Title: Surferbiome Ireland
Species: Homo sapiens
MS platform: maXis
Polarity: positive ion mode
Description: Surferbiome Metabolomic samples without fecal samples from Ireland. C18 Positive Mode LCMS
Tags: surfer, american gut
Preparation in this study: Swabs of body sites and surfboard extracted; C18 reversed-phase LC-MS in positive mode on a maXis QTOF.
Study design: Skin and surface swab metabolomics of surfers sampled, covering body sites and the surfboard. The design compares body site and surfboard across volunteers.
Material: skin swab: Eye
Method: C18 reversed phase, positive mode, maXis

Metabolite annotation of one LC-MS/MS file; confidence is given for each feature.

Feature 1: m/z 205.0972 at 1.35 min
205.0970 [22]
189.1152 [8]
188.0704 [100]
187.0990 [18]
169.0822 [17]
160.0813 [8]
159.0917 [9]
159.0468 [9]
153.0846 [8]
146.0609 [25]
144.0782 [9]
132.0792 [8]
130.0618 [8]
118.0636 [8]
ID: C11H13N2O2+; most likely C11H12N2O2 as [M+H]+. No structure assigned.
Chance of each structure for C11H12N2O2 [M+H]+: 2-(1H-indol-3-ylmethylamino)acetic acid, O=C(O)CNCc1c[nH]c2ccccc12: 43% | Tryptophan, NC(Cc1c[nH]c2ccccc12)C(=O)O: 10% | something else: 47%
Peaks: m/z 205.0970 C11H13N2O2+ (precursor) | m/z 188.0704 C11H10NO2+ (loss of NH3) | m/z 159.0917 C10H11N2+ (loss of CH2O2) | m/z 146.0609 C9H8NO+ (loss of C2H5NO)

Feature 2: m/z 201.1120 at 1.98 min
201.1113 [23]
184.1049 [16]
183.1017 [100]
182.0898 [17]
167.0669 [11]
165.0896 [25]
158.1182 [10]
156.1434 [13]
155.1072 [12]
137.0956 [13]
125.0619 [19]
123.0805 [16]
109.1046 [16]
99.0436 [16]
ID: Composition C10H17O4+; not identified further.
Peaks: m/z 201.1113 C10H17O4+ (precursor) | m/z 183.1017 C10H15O3+ (loss of H2O) | m/z 155.1072 C9H15O2+ (loss of CH2O2) | m/z 137.0956 C9H13O+ (loss of CH2O2 + H2O) | m/z 123.0805 C8H11O+ (loss of C2H6O3) | m/z 99.0436 C5H7O2+

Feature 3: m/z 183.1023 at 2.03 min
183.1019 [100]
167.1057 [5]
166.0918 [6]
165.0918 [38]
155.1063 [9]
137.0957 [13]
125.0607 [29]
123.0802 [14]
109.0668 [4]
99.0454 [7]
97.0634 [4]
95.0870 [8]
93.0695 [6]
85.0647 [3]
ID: Composition C10H15O3+; not identified further.
Peaks: m/z 183.1019 C10H15O3+ (precursor) | m/z 165.0918 C10H13O2+ (loss of H2O) | m/z 155.1063 C9H15O2+ (loss of CO) | m/z 137.0957 C9H13O+ (loss of CH2O2) | m/z 125.0607 C7H9O2+ (loss of C3H6O) | m/z 123.0802 C8H11O+ (loss of C2H4O2) | m/z 93.0695 C7H9+ (loss of C3H6O3) | m/z 85.0647 C5H9O+ (loss of C5H6O2)
